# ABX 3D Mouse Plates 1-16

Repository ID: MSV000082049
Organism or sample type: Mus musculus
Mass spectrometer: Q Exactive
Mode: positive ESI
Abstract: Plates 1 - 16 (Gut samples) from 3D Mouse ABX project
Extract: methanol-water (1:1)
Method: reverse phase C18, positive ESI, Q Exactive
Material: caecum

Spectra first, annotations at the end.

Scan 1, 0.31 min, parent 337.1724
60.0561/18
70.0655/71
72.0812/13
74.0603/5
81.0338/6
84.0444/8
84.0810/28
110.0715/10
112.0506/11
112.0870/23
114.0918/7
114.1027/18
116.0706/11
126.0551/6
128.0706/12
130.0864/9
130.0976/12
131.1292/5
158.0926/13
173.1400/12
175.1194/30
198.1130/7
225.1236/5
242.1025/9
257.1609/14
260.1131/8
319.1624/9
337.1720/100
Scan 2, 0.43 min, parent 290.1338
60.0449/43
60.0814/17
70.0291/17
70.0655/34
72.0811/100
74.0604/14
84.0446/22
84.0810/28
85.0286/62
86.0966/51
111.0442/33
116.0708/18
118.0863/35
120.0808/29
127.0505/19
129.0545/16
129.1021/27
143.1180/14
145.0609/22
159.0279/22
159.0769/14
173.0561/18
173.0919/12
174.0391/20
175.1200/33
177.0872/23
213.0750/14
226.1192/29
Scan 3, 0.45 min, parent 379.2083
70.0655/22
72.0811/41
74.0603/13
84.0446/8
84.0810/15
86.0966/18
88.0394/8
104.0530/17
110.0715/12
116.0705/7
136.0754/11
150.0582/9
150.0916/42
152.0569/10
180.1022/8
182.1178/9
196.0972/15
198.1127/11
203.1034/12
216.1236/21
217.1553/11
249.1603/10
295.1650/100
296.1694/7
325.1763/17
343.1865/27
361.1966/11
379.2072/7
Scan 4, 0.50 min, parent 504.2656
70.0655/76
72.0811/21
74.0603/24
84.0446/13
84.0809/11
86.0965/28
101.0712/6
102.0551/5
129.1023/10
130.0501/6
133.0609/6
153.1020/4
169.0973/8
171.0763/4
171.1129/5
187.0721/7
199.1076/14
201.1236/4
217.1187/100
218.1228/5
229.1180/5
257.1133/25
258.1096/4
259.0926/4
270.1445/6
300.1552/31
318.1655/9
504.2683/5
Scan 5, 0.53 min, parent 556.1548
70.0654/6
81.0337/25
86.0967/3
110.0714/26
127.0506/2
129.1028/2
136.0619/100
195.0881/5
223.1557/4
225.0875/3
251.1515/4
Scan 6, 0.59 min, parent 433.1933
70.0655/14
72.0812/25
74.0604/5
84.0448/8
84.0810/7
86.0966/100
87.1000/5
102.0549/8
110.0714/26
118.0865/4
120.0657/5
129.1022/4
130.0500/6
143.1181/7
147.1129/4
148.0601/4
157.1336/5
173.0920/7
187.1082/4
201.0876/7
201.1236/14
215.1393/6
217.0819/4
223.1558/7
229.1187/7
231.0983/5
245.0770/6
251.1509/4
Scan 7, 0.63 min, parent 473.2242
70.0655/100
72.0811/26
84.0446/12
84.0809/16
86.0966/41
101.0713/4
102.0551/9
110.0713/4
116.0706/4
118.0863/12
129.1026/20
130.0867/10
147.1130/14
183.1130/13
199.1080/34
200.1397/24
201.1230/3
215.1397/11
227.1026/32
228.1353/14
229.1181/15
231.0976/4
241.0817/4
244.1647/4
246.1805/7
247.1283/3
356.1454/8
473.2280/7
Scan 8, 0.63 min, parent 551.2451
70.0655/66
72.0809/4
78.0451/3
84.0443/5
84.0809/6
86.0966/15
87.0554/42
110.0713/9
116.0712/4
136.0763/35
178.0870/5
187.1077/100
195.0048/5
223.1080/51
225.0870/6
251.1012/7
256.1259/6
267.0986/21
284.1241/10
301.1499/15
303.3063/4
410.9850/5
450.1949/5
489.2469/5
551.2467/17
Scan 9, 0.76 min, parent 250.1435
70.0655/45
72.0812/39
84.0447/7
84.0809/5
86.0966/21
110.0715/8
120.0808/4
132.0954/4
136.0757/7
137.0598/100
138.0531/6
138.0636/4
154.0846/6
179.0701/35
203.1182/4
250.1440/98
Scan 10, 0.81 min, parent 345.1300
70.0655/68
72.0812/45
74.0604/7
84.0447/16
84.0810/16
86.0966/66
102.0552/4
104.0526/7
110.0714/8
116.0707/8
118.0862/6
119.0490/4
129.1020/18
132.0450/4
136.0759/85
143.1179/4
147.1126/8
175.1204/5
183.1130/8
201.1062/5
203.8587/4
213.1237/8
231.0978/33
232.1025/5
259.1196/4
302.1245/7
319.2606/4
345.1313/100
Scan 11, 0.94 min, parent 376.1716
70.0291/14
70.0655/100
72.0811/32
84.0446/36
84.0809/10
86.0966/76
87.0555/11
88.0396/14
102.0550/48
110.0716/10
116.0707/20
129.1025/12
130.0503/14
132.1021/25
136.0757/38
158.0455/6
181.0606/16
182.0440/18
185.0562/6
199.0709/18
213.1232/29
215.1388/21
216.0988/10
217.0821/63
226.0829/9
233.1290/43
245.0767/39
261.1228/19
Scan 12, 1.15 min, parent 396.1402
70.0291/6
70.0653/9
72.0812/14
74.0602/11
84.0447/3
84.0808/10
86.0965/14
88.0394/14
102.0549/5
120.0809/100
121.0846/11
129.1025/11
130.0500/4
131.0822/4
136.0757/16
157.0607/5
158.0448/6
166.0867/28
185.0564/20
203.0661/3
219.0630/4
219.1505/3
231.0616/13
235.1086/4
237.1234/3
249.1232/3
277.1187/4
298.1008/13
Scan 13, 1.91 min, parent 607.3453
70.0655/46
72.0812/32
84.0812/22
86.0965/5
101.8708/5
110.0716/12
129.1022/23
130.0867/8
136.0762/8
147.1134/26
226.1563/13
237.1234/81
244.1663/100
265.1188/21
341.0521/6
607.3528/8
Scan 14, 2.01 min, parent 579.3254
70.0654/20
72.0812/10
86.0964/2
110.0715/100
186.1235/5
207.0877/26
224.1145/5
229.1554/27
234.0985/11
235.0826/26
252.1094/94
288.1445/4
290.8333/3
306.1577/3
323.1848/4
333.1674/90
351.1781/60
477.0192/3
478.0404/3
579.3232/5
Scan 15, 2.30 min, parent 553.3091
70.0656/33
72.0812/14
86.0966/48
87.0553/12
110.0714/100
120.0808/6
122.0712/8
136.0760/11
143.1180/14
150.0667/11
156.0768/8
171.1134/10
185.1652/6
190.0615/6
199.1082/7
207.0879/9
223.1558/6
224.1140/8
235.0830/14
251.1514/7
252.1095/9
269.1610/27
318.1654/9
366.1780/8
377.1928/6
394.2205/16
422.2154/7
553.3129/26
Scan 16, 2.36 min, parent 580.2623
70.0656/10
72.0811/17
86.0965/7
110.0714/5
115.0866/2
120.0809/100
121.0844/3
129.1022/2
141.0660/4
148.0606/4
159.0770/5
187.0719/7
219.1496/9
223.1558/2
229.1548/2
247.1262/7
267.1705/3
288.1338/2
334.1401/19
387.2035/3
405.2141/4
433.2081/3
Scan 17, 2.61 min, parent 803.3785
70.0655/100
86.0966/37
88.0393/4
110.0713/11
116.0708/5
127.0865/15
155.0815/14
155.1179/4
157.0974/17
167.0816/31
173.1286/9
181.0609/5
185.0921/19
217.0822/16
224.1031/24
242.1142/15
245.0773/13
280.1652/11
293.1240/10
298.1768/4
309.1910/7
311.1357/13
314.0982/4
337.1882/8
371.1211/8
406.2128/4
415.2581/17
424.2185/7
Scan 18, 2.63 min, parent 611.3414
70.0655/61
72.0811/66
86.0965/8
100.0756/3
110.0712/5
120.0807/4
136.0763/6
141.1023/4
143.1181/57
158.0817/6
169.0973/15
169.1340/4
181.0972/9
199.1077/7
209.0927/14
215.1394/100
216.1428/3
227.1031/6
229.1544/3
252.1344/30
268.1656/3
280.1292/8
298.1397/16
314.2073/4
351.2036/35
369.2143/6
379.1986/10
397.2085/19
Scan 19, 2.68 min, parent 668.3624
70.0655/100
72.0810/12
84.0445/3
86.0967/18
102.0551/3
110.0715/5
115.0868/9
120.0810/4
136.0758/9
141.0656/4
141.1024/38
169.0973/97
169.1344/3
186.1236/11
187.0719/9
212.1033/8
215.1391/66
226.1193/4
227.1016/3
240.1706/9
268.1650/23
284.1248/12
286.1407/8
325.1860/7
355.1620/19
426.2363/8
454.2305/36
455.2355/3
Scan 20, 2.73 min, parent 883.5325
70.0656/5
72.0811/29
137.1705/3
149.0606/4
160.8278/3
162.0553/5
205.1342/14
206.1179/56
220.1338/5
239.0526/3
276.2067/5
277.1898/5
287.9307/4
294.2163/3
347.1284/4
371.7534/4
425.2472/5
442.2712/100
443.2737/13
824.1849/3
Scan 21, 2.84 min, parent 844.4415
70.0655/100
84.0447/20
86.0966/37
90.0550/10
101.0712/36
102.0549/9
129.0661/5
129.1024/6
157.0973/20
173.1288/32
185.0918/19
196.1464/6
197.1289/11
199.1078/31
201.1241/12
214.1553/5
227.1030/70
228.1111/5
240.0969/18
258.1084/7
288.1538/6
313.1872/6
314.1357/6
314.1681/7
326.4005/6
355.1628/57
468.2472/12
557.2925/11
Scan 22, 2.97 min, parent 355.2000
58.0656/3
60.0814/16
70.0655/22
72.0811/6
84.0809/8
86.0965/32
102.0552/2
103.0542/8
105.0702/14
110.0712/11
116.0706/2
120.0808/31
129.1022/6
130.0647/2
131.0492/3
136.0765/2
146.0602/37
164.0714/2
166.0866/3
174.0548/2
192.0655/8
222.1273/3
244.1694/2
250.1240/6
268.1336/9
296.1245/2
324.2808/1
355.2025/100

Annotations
1 (337.1724): Ion C12H25N4O7+, likely [M+H]+ of C12H24N4O7; structure open.
Structure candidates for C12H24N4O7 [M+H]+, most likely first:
22% N2-Fructopyranosylarginine, N=C(N)NCCCC(NCC1(O)OCC(O)C(O)C1O)C(=O)O
9% NC(N)=NCCCC(NCC(=O)C(O)C(O)C(O)CO)C(=O)O
5% NC(N)=NCCCC(NC1C(O)OC(CO)C(O)C1O)C(=O)O
64% other
2 (290.1338): Ion C11H20N3O6+, likely [M+H]+ of C11H19N3O6; structure open.
Structure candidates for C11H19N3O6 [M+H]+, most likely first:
8% Asp-Gly-Val, CC(C)C(NC(=O)CNC(=O)C(N)CC(=O)O)C(=O)O
3% CC(C)C(NC(=O)CNC(=O)CC(N)C(=O)O)C(=O)O (in silico)
89% other
3 (379.2083): Ion C16H31N2O8+, likely [M+H]+ of C16H30N2O8; structure open.
Structure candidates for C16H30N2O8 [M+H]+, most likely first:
12% CC(C)C(NC(=O)C(NCC(=O)C(O)C(O)C(O)CO)C(C)C)C(=O)O (in silico)
4% CC(C)C(NC(=O)C(NCC1(O)OC(CO)C(O)C1O)C(C)C)C(=O)O (in silico)
84% other
4 (504.2656): Assigned ions: 300.1552 C13H22N3O5+, 257.1133 C11H17N2O5+, 217.1187 C9H17N2O4+, 86.0965 C5H12N+, 74.0603 C3H8NO+, 70.0655 C4H8N+. Ion C21H38N5O9+, likely [M+H]+ of C21H37N5O9; structure open. Estimated probability 0.97.
Structure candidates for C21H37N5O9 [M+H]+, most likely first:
11% CC(C)C(N)C(=O)NC(CO)C(=O)NC(C(=O)N1CCCC1C(=O)NC(C(=O)O)C(C)O)C(C)O (in silico)
89% other
5 (556.1548): Ion formula C20H27N7O10P+; adduct and structure open.
6 (433.1933): Fragment formulas: 110.0714 C5H8N3+, 86.0966 C5H12N+, 72.0812 C4H10N+. Ion C17H29N4O9+, likely [M+H]+ of C17H28N4O9; structure open. Estimated probability 0.96.
7 (473.2242): Ion C20H33N4O9+, likely [M+H]+ of C20H32N4O9; structure open.
Structure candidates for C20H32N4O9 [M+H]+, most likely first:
12% CC(C)C(NC(=O)C(CCC(=O)O)NC(=O)C(CCC(=O)O)NC(=O)C1CCCN1)C(=O)O (in silico)
88% other
8 (551.2451): Ion C24H35N6O9+, likely [M+H]+ of C24H34N6O9; structure open.
Structure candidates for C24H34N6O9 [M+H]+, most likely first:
21% CC(NC(=O)C1CCCN1C(=O)C(CC(N)=O)NC(=O)C(Cc1ccc(O)cc1)NC(=O)C(N)CO)C(=O)O (in silico)
79% other
9 (250.1435): Main product ions: 137.0598 C8H9O2+, 70.0655 C4H8N+. Ion formula C14H20NO3+; adduct and structure open. Estimated probability 0.99.
10 (345.1300): Ion formula C15H17N6O4+; adduct and structure open. May be an in-source fragment. Estimated probability 0.95.
11 (376.1716): Peaks explained: 245.0767 C9H13N2O6+, 233.1290 C13H17N2O2+, 217.0821 C8H13N2O5+, 102.0550 C4H8NO2+, 86.0966 C5H12N+, 70.0655 C4H8N+. Ion C15H26N3O8+, likely [M+H]+ of C15H25N3O8; structure open. Estimated probability 0.92.
12 (396.1402): Ion C17H22N3O8+, likely [M+H]+ of C17H21N3O8; structure open.
Structure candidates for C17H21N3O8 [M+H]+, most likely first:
44% Asp-Asp-Phe, NC(CC(=O)O)C(=O)NC(CC(=O)O)C(=O)NC(Cc1ccccc1)C(=O)O
56% other
13 (607.3453): Ion C29H47N6O8+, likely [M+H]+ of C29H46N6O8; structure open.
Structure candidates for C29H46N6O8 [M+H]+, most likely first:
17% CC(C)C(NC(=O)C(Cc1ccc(O)cc1)NC(=O)C(N)C(C)O)C(=O)N1CCCC1C(=O)NC(CCCCN)C(=O)O (in silico)
83% other
14 (579.3254): Ion C26H43N8O7+, likely [M+H]+ of C26H42N8O7; structure open.
15 (553.3091): Fragment formulas: 394.2205 C17H28N7O4+, 269.1610 C12H21N4O3+, 110.0714 C5H8N3+, 86.0966 C5H12N+, 72.0812 C4H10N+, 70.0656 C4H8N+. Ion C24H41N8O7+, likely [M+H]+ of C24H40N8O7; structure open. Estimated probability 0.98.
16 (580.2623): Main product ions: 334.1401 C16H20N3O5+, 120.0809 C8H10N+, 72.0811 C4H10N+, 70.0656 C4H8N+. Ion C26H38N5O10+, likely [M+H]+ of C26H37N5O10; structure open. Class: Polypeptides. Estimated probability 0.98.
Structure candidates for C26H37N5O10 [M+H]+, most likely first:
16% CC(N)C(=O)NC(CC(=O)O)C(=O)NC(Cc1ccccc1)C(=O)NC(C(=O)NC(CCC(=O)O)C(=O)O)C(C)C (in silico)
84% other
17 (803.3785): Fragment formulas: 167.0816 C8H11N2O2+, 86.0966 C5H12N+, 70.0655 C4H8N+. Ion C33H55N8O15+, likely [M+H]+ of C33H54N8O15; structure open. Estimated probability 0.91.
18 (611.3414): Ion C28H47N6O9+, likely [M+H]+ of C28H46N6O9; structure open.
Structure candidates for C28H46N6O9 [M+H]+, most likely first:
17% CC(NC(=O)C1CCCN1C(=O)C(N)CCC(=O)O)C(=O)NC(C(=O)N1CCCC1C(=O)NC(C(=O)O)C(C)C)C(C)C (in silico)
83% other
19 (668.3624): Ion C30H50N7O10+, likely [M+H]+ of C30H49N7O10; structure open.
20 (883.5325): Ion formula C50H71N6O8+; adduct and structure open.
21 (844.4415): Ion C36H62N9O14+, likely [M+H]+ of C36H61N9O14; structure open.
22 (355.2000): Ion C21H27N2O3+, likely [M]+ of C21H27N2O3; structure open.
Structure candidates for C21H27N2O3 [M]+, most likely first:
22% C[N+](C)(C)C(Cc1ccccc1)C(=O)NC(Cc1ccccc1)C(=O)O (in silico)
78% other
